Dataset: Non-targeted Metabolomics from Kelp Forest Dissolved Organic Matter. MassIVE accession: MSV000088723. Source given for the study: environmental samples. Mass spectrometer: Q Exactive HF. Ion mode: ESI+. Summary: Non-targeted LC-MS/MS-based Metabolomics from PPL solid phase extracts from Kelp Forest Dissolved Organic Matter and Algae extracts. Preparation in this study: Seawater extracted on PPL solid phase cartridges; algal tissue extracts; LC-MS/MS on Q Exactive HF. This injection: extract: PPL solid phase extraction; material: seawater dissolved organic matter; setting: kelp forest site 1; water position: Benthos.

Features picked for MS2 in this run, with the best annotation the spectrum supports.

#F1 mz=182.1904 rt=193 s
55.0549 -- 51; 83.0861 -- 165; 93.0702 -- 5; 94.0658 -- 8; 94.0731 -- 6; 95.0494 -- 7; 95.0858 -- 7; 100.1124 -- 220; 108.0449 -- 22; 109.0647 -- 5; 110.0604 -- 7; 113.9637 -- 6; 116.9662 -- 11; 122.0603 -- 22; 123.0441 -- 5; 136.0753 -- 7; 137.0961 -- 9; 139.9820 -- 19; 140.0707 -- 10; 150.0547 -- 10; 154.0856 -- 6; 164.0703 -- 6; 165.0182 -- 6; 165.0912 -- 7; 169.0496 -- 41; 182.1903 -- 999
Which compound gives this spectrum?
Ion formula C12H24N+; adduct and structure open. Confidence 1.00.
Annotated peaks: 182.1903 C12H24N+ (precursor); 100.1124 C6H14N+ (loss of C6H10); 83.0861 C6H11+ (loss of C6H13N); 55.0549 C4H7+

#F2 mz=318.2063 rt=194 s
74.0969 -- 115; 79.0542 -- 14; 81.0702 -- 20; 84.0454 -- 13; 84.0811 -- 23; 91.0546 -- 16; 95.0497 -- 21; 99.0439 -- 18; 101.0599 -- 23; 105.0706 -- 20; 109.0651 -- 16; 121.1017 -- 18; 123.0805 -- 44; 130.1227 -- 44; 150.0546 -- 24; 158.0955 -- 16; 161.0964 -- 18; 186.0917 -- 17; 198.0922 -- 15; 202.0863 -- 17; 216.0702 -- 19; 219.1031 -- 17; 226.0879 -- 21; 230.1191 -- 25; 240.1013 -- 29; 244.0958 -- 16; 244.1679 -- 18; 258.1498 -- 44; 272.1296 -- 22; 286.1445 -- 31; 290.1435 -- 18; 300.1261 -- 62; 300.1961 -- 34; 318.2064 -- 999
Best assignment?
Ion formula C19H28NO3+; adduct and structure open. Confidence 0.98.
Annotated peaks: 318.2064 C19H28NO3+ (precursor); 300.1961 C19H26NO2+ (loss of H2O); 258.1498 C16H20NO2+ (loss of C3H8O); 202.0863 C12H12NO2+; 186.0917 C12H12NO+; 161.0964 C11H13O+; 150.0546 C8H8NO2+; 130.1227 C7H16NO+; 123.0805 C8H11O+; 121.1017 C9H13+; 109.0651 C7H9O+; 105.0706 C8H9+; 101.0599 C5H9O2+; 99.0439 C5H7O2+; 95.0497 C6H7O+; 91.0546 C7H7+; 84.0811 C5H10N+; 84.0454 C4H6NO+; 81.0702 C6H9+; 79.0542 C6H7+; 74.0969 C4H12N+

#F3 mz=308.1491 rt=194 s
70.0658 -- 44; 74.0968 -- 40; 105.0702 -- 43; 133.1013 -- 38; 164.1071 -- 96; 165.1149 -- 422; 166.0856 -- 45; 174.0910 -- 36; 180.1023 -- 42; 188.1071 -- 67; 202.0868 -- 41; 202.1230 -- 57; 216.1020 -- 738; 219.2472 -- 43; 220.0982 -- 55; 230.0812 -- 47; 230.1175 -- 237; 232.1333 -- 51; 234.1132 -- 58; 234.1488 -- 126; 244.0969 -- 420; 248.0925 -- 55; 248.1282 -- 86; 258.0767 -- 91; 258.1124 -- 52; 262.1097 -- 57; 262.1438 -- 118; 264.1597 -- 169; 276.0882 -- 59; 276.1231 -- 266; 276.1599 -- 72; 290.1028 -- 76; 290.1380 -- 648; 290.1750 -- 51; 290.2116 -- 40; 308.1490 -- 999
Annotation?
Ion formula C16H22NO5+; adduct and structure open. Confidence 1.00.
Annotated peaks: 308.1490 C16H22NO5+ (precursor); 276.1231 C15H18NO4+ (loss of CH4O); 264.1597 C15H22NO3+ (loss of CO2); 262.1438 C15H20NO3+ (loss of CH2O2); 258.1124 C15H16NO3+ (loss of CH6O2); 248.1282 C14H18NO3+ (loss of C2H4O2); 248.0925 C13H14NO4+ (loss of C3H8O); 244.0969 C14H14NO3+ (loss of C2H8O2); 234.1488 C14H20NO2+ (loss of C2H2O3); 234.1132 C13H16NO3+ (loss of C3H6O2); 232.1333 C14H18NO2+ (loss of C2H4O3); 230.1175 C14H16NO2+ (loss of C2H6O3); 230.0812 C13H12NO3+ (loss of C3H10O2); 220.0982 C12H14NO3+ (loss of C4H8O2); 216.1020 C13H14NO2+ (loss of C3H8O3); 202.1230 C13H16NO+; 202.0868 C12H12NO2+; 188.1071 C12H14NO+; 180.1023 C10H14NO2+; 174.0910 C11H12NO+; 166.0856 C9H12NO2+; 165.1149 C10H15NO+•; 164.1071 C10H14NO+; 133.1013 C10H13+; 105.0702 C8H9+; 74.0968 C4H12N+; 70.0658 C4H8N+

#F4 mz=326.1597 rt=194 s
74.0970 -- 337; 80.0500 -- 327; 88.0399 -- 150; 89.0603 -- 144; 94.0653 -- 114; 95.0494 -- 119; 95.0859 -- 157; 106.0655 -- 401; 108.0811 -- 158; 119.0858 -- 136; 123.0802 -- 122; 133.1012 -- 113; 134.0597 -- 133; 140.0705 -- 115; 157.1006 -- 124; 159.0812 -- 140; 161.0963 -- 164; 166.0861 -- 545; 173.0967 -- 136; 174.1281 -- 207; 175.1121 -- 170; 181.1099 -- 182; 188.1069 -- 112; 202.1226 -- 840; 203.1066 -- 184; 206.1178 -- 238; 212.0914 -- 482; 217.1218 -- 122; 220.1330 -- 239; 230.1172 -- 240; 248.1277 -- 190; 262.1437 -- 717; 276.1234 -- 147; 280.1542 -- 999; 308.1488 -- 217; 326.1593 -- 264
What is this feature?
Ion C16H24NO6+, likely [M+H]+ of C16H23NO6; structure open. Confidence 0.88.
Annotated peaks: 326.1593 C16H24NO6+ (precursor); 280.1542 C15H22NO4+ (loss of CH2O2); 276.1234 C15H18NO4+ (loss of CH6O2); 262.1437 C15H20NO3+ (loss of CH2O2 + H2O); 248.1277 C14H18NO3+ (loss of C2H6O3); 230.1172 C14H16NO2+ (loss of C2H8O4); 220.1330 C13H18NO2+; 217.1218 C14H17O2+; 212.0914 C10H14NO4+; 206.1178 C12H16NO2+; 203.1066 C13H15O2+; 202.1226 C13H16NO+; 188.1069 C12H14NO+; 181.1099 C10H15NO2+•; 175.1121 C12H15O+; 174.1281 C12H16N+; 173.0967 C12H13O+; 166.0861 C9H12NO2+; 161.0963 C11H13O+; 159.0812 C11H11O+; 157.1006 C12H13+; 140.0705 C7H10NO2+; 134.0597 C8H8NO+; 133.1012 C10H13+; 123.0802 C8H11O+; 119.0858 C9H11+; 108.0811 C7H10N+; 106.0655 C7H8N+; 95.0859 C7H11+; 95.0494 C6H7O+; 94.0653 C6H8N+; 89.0603 C4H9O2+; 88.0399 C3H6NO2+; 80.0500 C5H6N+; 74.0970 C4H12N+

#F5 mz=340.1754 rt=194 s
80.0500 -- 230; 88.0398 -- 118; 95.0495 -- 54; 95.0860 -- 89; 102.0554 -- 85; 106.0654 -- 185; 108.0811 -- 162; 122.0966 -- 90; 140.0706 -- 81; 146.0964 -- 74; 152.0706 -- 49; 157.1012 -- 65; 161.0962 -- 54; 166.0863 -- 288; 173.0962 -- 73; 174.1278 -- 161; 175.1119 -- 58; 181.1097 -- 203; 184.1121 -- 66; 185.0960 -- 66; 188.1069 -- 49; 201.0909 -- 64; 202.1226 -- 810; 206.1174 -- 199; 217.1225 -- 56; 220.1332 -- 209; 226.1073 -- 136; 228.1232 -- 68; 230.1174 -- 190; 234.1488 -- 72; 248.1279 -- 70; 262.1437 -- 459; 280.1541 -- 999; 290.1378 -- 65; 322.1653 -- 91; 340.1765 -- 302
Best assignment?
Ion C17H26NO6+, likely [M+H]+ of C17H25NO6; structure open. Confidence 0.92.
Annotated peaks: 340.1765 C17H26NO6+ (precursor); 322.1653 C17H24NO5+ (loss of H2O); 280.1541 C15H22NO4+ (loss of C2H4O2); 262.1437 C15H20NO3+ (loss of C2H6O3); 248.1279 C14H18NO3+ (loss of C3H8O3); 234.1488 C14H20NO2+; 230.1174 C14H16NO2+; 228.1232 C11H18NO4+; 226.1073 C11H16NO4+; 220.1332 C13H18NO2+; 217.1225 C14H17O2+; 206.1174 C12H16NO2+; 202.1226 C13H16NO+; 188.1069 C12H14NO+; 185.0960 C13H13O+; 184.1121 C13H14N+; 181.1097 C10H15NO2+•; 175.1119 C12H15O+; 174.1278 C12H16N+; 173.0962 C12H13O+; 166.0863 C9H12NO2+; 161.0962 C11H13O+; 157.1012 C12H13+; 152.0706 C8H10NO2+; 146.0964 C10H12N+; 140.0706 C7H10NO2+; 122.0966 C8H12N+; 108.0811 C7H10N+; 106.0654 C7H8N+; 102.0554 C4H8NO2+; 95.0860 C7H11+; 95.0495 C6H7O+; 88.0398 C3H6NO2+; 80.0500 C5H6N+

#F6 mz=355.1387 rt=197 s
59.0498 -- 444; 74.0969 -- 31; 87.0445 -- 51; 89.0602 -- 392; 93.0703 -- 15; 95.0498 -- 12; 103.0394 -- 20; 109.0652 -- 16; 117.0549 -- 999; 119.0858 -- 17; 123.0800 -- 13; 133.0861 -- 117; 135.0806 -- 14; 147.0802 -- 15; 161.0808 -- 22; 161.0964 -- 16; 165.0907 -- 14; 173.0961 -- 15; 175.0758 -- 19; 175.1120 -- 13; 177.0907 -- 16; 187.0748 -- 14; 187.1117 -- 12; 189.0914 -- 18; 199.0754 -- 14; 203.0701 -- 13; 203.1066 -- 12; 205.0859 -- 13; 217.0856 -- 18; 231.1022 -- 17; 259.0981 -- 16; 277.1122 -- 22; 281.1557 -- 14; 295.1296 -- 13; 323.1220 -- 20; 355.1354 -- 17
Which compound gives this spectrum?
Ion formula C17H23O8+; adduct and structure open. Confidence 0.96.
Annotated peaks: 355.1354 C17H23O8+ (precursor); 133.0861 C6H13O3+; 117.0549 C5H9O3+; 89.0602 C4H9O2+; 87.0445 C4H7O2+; 59.0498 C3H7O+

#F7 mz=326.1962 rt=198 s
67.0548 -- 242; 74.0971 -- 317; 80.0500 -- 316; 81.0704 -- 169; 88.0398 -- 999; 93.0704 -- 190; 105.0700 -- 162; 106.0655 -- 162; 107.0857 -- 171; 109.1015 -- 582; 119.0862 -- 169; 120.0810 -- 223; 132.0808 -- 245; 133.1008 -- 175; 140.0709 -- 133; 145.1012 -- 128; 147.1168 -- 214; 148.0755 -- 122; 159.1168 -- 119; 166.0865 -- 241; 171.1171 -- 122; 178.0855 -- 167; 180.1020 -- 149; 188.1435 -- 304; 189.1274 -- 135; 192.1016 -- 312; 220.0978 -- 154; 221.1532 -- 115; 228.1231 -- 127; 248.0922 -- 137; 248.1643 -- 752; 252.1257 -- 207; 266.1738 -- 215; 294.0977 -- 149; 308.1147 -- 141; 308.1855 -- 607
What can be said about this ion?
Ion formula C17H28NO5+; adduct and structure open. Confidence 1.00.
Annotated peaks: 308.1855 C17H26NO4+ (loss of H2O); 248.1643 C15H22NO2+ (loss of C2H6O3); 228.1231 C11H18NO4+ (loss of C6H10O); 221.1532 C14H21O2+; 192.1016 C11H14NO2+; 189.1274 C13H17O+; 188.1435 C13H18N+; 180.1020 C10H14NO2+; 171.1171 C13H15+; 166.0865 C9H12NO2+; 159.1168 C12H15+; 148.0755 C9H10NO+; 147.1168 C11H15+; 145.1012 C11H13+; 140.0709 C7H10NO2+; 133.1008 C10H13+; 132.0808 C9H10N+; 120.0810 C8H10N+; 119.0862 C9H11+; 109.1015 C8H13+; 107.0857 C8H11+; 106.0655 C7H8N+; 105.0700 C8H9+; 93.0704 C7H9+; 88.0398 C3H6NO2+; 81.0704 C6H9+; 80.0500 C5H6N+; 74.0971 C4H12N+; 67.0548 C5H7+

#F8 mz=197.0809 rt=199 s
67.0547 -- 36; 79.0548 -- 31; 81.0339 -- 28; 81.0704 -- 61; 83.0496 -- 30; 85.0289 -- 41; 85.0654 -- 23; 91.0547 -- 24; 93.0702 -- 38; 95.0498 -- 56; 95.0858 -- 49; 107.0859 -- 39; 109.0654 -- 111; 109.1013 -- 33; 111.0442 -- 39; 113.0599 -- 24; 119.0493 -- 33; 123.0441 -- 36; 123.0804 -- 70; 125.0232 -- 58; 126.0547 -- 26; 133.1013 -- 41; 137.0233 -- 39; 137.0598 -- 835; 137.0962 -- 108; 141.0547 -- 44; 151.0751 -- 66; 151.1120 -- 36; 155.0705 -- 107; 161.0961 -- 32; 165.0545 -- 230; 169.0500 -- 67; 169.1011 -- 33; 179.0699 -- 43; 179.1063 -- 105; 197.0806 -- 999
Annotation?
Ion formula C10H13O4+; adduct and structure open. Confidence 1.00.
Annotated peaks: 197.0806 C10H13O4+ (precursor); 179.0699 C10H11O3+ (loss of H2O); 169.0500 C8H9O4+ (loss of C2H4); 165.0545 C9H9O3+ (loss of CH4O); 155.0705 C8H11O3+ (loss of C2H2O); 151.0751 C9H11O2+ (loss of CH2O2); 141.0547 C7H9O3+ (loss of C3H4O); 137.0598 C8H9O2+ (loss of C2H4O2); 137.0233 C7H5O3+ (loss of C3H8O); 125.0232 C6H5O3+ (loss of C4H8O); 123.0804 C8H11O+ (loss of C2H2O3); 123.0441 C7H7O2+ (loss of C3H6O2); 111.0442 C6H7O2+ (loss of C4H6O2); 109.0654 C7H9O+ (loss of C3H4O3); 107.0859 C8H11+ (loss of C2H2O4); 95.0858 C7H11+; 95.0498 C6H7O+; 93.0702 C7H9+; 85.0289 C4H5O2+; 81.0704 C6H9+; 67.0547 C5H7+

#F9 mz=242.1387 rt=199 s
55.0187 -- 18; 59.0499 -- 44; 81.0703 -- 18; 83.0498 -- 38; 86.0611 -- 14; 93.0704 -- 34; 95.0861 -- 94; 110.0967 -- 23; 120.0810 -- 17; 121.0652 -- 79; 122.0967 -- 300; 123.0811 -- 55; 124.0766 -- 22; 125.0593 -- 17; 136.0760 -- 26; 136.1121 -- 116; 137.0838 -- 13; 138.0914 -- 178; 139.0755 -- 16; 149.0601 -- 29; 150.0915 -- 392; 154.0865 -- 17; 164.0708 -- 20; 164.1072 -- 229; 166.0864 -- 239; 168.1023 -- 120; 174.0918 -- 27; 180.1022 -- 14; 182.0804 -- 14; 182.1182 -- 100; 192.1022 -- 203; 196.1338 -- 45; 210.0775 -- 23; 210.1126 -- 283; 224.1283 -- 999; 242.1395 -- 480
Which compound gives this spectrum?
Ion C12H20NO4+, likely [M+H]+ of C12H19NO4; structure open. Confidence 0.90.
Annotated peaks: 242.1395 C12H20NO4+ (precursor); 224.1283 C12H18NO3+ (loss of H2O); 210.1126 C11H16NO3+ (loss of CH4O); 196.1338 C11H18NO2+ (loss of CH2O2); 192.1022 C11H14NO2+ (loss of CH6O2); 182.1182 C10H16NO2+ (loss of C2H4O2); 168.1023 C9H14NO2+ (loss of C3H6O2); 166.0864 C9H12NO2+ (loss of C3H8O2); 164.1072 C10H14NO+ (loss of C2H6O3); 150.0915 C9H12NO+ (loss of C3H8O3); 138.0914 C8H12NO+; 136.1121 C9H14N+; 123.0811 C8H11O+; 122.0967 C8H12N+; 121.0652 C8H9O+; 95.0861 C7H11+; 59.0499 C3H7O+

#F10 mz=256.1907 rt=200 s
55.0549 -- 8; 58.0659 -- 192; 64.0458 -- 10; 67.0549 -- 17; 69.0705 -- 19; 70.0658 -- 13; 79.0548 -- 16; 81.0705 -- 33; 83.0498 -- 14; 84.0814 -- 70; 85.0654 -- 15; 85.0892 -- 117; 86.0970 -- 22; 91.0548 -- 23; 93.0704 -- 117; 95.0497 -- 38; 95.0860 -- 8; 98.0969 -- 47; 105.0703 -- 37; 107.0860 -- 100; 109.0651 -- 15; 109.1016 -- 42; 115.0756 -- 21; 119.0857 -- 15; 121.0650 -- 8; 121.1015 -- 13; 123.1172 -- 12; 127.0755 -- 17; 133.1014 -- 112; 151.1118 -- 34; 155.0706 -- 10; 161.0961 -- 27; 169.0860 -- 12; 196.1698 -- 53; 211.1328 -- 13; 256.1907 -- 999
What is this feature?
Ion formula C14H26NO3+; adduct and structure open. Confidence 0.99.
Annotated peaks: 256.1907 C14H26NO3+ (precursor); 211.1328 C12H19O3+ (loss of C2H7N); 196.1698 C12H22NO+ (loss of C2H4O2); 169.0860 C9H13O3+ (loss of C5H13N); 161.0961 C11H13O+ (loss of C3H13NO2); 155.0706 C8H11O3+; 151.1118 C10H15O+; 133.1014 C10H13+; 127.0755 C7H11O2+; 123.1172 C9H15+; 121.1015 C9H13+; 121.0650 C8H9O+; 119.0857 C9H11+; 115.0756 C6H11O2+; 109.1016 C8H13+; 109.0651 C7H9O+; 107.0860 C8H11+; 105.0703 C8H9+; 98.0969 C6H12N+; 95.0860 C7H11+; 95.0497 C6H7O+; 93.0704 C7H9+; 91.0548 C7H7+; 86.0970 C5H12N+; 85.0654 C5H9O+; 84.0814 C5H10N+; 83.0498 C5H7O+; 81.0705 C6H9+; 79.0548 C6H7+; 70.0658 C4H8N+; 69.0705 C5H9+; 67.0549 C5H7+; 58.0659 C3H8N+; 55.0549 C4H7+

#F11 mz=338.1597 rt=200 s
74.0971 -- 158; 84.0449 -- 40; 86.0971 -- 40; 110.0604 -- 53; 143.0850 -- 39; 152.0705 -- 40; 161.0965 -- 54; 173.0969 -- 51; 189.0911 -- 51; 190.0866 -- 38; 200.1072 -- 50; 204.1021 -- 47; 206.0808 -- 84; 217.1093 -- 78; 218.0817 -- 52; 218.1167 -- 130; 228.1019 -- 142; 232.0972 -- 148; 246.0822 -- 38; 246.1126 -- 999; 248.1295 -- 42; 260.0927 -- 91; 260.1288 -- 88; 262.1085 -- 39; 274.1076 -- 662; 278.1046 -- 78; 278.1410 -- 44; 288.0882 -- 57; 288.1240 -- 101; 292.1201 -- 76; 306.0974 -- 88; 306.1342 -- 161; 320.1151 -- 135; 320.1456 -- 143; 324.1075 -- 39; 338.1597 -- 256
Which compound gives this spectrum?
Ion C17H24NO6+, likely [M+H]+ of C17H23NO6; structure open. Confidence 0.87.
Annotated peaks: 338.1597 C17H24NO6+ (precursor); 306.1342 C16H20NO5+ (loss of CH4O); 288.1240 C16H18NO4+ (loss of CH6O2); 274.1076 C15H16NO4+ (loss of C2H8O2); 260.1288 C15H18NO3+ (loss of C2H6O3); 260.0927 C14H14NO4+ (loss of C3H10O2); 248.1295 C14H18NO3+ (loss of C3H6O3); 246.1126 C14H16NO3+ (loss of C3H8O3); 232.0972 C13H14NO3+; 228.1019 C14H14NO2+; 218.0817 C12H12NO3+; 206.0808 C11H12NO3+; 204.1021 C12H14NO2+; 200.1072 C13H14NO+; 189.0911 C12H13O2+; 173.0969 C12H13O+; 161.0965 C11H13O+; 152.0705 C8H10NO2+; 110.0604 C6H8NO+; 74.0971 C4H12N+

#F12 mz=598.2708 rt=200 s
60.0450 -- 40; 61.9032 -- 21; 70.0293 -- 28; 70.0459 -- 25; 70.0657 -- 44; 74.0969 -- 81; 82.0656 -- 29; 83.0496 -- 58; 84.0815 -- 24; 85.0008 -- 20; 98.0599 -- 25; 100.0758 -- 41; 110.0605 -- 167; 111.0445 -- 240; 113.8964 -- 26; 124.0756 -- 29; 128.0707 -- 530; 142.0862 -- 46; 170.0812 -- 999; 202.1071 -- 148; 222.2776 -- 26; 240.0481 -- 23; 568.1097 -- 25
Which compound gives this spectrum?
Best ion formula, uncertain: C25H44NO15+. Likely class: Organooxygen compounds. Confidence 0.80.
Annotated peaks: 202.1071 C9H16NO4+; 170.0812 C8H12NO3+; 142.0862 C7H12NO2+; 128.0707 C6H10NO2+; 111.0445 C6H7O2+; 110.0605 C6H8NO+; 100.0758 C5H10NO+; 83.0496 C5H7O+; 74.0969 C4H12N+; 70.0657 C4H8N+

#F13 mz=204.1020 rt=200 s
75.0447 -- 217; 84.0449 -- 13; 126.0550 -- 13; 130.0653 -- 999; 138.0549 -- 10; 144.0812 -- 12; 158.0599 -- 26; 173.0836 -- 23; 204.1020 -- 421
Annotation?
Ion formula C12H14NO2+; adduct and structure open. Confidence 0.99.
Annotated peaks: 204.1020 C12H14NO2+ (precursor); 130.0653 C9H8N+ (loss of C3H6O2); 75.0447 C3H7O2+

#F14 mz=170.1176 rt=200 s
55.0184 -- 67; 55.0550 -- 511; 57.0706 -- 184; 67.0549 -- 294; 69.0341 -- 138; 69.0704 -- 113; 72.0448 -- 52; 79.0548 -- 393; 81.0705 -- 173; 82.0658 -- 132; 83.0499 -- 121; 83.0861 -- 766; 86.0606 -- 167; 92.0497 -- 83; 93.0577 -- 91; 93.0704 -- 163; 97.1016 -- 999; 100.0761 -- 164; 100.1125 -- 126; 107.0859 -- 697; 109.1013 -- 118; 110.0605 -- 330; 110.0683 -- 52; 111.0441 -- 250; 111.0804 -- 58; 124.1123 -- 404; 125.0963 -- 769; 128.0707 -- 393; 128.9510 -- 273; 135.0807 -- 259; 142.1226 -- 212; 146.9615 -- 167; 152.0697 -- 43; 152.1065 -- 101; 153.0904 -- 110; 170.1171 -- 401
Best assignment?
Ion formula C9H16NO2+; adduct and structure open. Confidence 1.00.
Annotated peaks: 170.1171 C9H16NO2+ (precursor); 153.0904 C9H13O2+ (loss of NH3); 152.1065 C9H14NO+ (loss of H2O); 142.1226 C8H16NO+ (loss of CO); 135.0807 C9H11O+ (loss of H2O + NH3); 128.0707 C6H10NO2+ (loss of C3H6); 125.0963 C8H13O+ (loss of CH3NO); 124.1123 C8H14N+ (loss of CH2O2); 111.0804 C7H11O+ (loss of C2H5NO); 111.0441 C6H7O2+ (loss of C3H9N); 110.0605 C6H8NO+ (loss of C3H8O); 109.1013 C8H13+ (loss of CH3NO2); 107.0859 C8H11+ (loss of CH5NO2); 100.1125 C6H14N+ (loss of C3H2O2); 100.0761 C5H10NO+ (loss of C4H6O); 97.1016 C7H13+ (loss of C2H3NO2); 93.0704 C7H9+ (loss of C2H7NO2); 92.0497 C6H6N+ (loss of C3H10O2); 86.0606 C4H8NO+ (loss of C5H8O); 83.0861 C6H11+ (loss of C3H5NO2); 83.0499 C5H7O+ (loss of C4H9NO); 82.0658 C5H8N+ (loss of C4H8O2); 81.0705 C6H9+ (loss of C3H7NO2); 79.0548 C6H7+ (loss of C3H9NO2); 72.0448 C3H6NO+ (loss of C6H10O); 69.0704 C5H9+; 69.0341 C4H5O+; 67.0549 C5H7+; 57.0706 C4H9+; 55.0550 C4H7+; 55.0184 C3H3O+

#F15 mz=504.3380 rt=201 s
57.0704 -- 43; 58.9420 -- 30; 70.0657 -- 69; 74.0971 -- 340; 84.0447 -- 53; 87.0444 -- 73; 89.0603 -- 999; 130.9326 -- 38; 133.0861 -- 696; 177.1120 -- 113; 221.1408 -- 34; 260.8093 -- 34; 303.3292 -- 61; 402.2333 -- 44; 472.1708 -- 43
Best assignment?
Ion formula C22H50NO11+; adduct and structure open. Likely class: Organooxygen compounds. Confidence 0.99.
Annotated peaks: 402.2333 C16H36NO10+; 177.1120 C8H17O4+; 133.0861 C6H13O3+; 89.0603 C4H9O2+; 87.0444 C4H7O2+; 57.0704 C4H9+

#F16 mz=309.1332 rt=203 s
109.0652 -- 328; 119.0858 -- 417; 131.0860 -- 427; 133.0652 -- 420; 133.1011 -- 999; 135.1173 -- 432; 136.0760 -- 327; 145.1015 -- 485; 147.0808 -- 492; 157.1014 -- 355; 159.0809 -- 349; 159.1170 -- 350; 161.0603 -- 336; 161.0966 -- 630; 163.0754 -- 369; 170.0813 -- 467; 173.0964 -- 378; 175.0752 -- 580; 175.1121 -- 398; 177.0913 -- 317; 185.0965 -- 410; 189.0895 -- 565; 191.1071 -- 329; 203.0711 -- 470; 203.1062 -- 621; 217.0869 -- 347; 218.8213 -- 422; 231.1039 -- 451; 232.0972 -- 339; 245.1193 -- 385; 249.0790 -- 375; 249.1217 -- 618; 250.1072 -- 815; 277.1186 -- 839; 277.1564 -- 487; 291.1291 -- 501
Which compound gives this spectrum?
Ion formula C16H21O6+; adduct and structure open. Confidence 0.92.
Annotated peaks: 217.0869 C13H13O3+ (loss of C3H8O3); 203.1062 C13H15O2+; 203.0711 C12H11O3+; 191.1071 C12H15O2+; 185.0965 C13H13O+; 177.0913 C11H13O2+; 175.1121 C12H15O+; 175.0752 C11H11O2+; 173.0964 C12H13O+; 163.0754 C10H11O2+; 161.0966 C11H13O+; 161.0603 C10H9O2+; 159.1170 C12H15+; 159.0809 C11H11O+; 157.1014 C12H13+; 147.0808 C10H11O+; 145.1015 C11H13+; 135.1173 C10H15+; 133.1011 C10H13+; 133.0652 C9H9O+; 131.0860 C10H11+; 119.0858 C9H11+; 109.0652 C7H9O+

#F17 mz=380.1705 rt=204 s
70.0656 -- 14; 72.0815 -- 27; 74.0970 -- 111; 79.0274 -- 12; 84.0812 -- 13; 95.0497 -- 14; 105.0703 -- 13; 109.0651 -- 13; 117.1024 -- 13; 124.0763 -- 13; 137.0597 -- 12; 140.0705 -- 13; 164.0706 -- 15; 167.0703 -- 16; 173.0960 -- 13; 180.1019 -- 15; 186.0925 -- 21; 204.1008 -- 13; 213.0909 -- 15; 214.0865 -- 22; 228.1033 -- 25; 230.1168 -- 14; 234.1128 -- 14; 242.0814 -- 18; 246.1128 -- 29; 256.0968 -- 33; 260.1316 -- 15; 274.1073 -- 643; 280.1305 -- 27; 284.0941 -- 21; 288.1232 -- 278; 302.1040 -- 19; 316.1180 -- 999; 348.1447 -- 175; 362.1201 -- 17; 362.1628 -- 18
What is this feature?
Ion formula C19H26NO7+; adduct and structure open. Confidence 0.96.
Annotated peaks: 348.1447 C18H22NO6+ (loss of CH4O); 316.1180 C17H18NO5+ (loss of C2H8O2); 288.1232 C16H18NO4+ (loss of C3H8O3); 274.1073 C15H16NO4+; 74.0970 C4H12N+

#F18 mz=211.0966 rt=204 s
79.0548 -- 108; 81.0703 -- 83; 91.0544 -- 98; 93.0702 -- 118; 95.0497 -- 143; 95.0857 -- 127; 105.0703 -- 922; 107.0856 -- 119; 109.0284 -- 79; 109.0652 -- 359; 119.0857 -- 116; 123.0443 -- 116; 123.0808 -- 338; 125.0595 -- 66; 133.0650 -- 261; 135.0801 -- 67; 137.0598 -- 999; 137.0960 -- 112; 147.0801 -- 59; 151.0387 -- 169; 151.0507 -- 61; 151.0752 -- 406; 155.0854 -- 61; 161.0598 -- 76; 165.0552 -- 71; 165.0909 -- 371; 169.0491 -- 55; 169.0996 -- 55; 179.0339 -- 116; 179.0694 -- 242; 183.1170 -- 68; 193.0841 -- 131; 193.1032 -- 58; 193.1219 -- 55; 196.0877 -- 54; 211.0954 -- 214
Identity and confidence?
Ion formula C11H15O4+; adduct and structure open. Confidence 1.00.
Annotated peaks: 211.0954 C11H15O4+ (precursor); 169.0491 C8H9O4+ (loss of C3H6); 165.0909 C10H13O2+ (loss of CH2O2); 165.0552 C9H9O3+ (loss of C2H6O); 161.0598 C10H9O2+ (loss of CH6O2); 151.0752 C9H11O2+ (loss of C2H4O2); 151.0387 C8H7O3+ (loss of C3H8O); 147.0801 C10H11O+ (loss of CH2O2 + H2O); 137.0960 C9H13O+ (loss of C2H2O3); 137.0598 C8H9O2+ (loss of C3H6O2); 135.0801 C9H11O+ (loss of C2H4O3); 133.0650 C9H9O+ (loss of C2H6O3); 125.0595 C7H9O2+ (loss of C4H6O2); 123.0808 C8H11O+ (loss of C3H4O3); 123.0443 C7H7O2+ (loss of C4H8O2); 119.0857 C9H11+ (loss of C2H4O4); 109.0652 C7H9O+; 109.0284 C6H5O2+; 107.0856 C8H11+; 105.0703 C8H9+; 95.0857 C7H11+; 95.0497 C6H7O+; 93.0702 C7H9+; 91.0544 C7H7+; 81.0703 C6H9+; 79.0548 C6H7+
